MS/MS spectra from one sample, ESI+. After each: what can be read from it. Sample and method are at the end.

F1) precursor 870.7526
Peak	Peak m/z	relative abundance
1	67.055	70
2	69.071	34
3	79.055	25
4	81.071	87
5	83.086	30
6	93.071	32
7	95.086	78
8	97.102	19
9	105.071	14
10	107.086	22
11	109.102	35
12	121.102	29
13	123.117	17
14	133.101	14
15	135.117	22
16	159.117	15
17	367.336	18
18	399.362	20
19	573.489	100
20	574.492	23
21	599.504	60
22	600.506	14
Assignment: [M+NH4]+ of TG 52:5, C55H96O6 (rule-based lipid annotation). tR 15.9 min.
Annotated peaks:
  67.055 = C5H7+
  69.071 = C5H9+
  79.055 = C6H7+
  81.071 = C6H9+
  83.086 = C6H11+
  93.071 = C7H9+
  95.086 = C7H11+
  97.102 = C7H13+
  105.071 = C8H9+
  107.086 = C8H11+
  109.102 = C8H13+
  121.102 = C9H13+
  123.117 = C9H15+
  133.101 = C10H13+
  135.117 = C10H15+
  159.117 = C12H15+
  367.336 = C27H43+
  399.362 = C28H47O+
  573.489 = C37H65O4+
  599.504 = C39H67O4+

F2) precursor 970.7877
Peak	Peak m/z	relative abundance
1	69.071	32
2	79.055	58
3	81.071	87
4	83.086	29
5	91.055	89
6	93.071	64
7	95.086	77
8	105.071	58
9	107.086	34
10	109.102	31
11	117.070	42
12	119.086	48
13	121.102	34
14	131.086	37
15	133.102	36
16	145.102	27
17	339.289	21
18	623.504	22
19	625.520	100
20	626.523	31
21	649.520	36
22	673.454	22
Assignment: [M+NH4]+ of TG 60:11, C63H100O6 (rule-based lipid annotation). Only the total of carbons and double bonds is known. tR 15.9 min.
Annotated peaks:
  69.071 = C5H9+
  79.055 = C6H7+
  81.071 = C6H9+
  83.086 = C6H11+
  91.055 = C7H7+
  93.071 = C7H9+
  95.086 = C7H11+
  105.071 = C8H9+
  107.086 = C8H11+
  109.102 = C8H13+
  117.070 = C9H9+
  119.086 = C9H11+
  121.102 = C9H13+
  131.086 = C10H11+
  133.102 = C10H13+
  145.102 = C11H13+
  339.289 = C21H39O3+
  623.504 = C41H67O4+
  625.520 = C41H69O4+
  649.520 = C43H69O4+
  673.454 = C43H61O6+

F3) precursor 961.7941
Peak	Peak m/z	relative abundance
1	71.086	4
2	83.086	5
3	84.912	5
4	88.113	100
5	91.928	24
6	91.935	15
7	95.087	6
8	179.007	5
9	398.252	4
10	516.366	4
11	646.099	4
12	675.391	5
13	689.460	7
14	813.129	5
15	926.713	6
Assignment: Composition C61H105N2O6+; not identified further. Another ion of the same compound would help confirm this. Estimated probability 0.95. tR 15.9 min.
Annotated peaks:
  71.086 = C5H11+
  83.086 = C6H11+
  88.113 = C5H14N+
  95.087 = C7H11+
  398.252 = C28H32NO+
  516.366 = C38H46N+

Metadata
Sample origin: Homo sapiens
MS platform: Q-Exactive
Preparation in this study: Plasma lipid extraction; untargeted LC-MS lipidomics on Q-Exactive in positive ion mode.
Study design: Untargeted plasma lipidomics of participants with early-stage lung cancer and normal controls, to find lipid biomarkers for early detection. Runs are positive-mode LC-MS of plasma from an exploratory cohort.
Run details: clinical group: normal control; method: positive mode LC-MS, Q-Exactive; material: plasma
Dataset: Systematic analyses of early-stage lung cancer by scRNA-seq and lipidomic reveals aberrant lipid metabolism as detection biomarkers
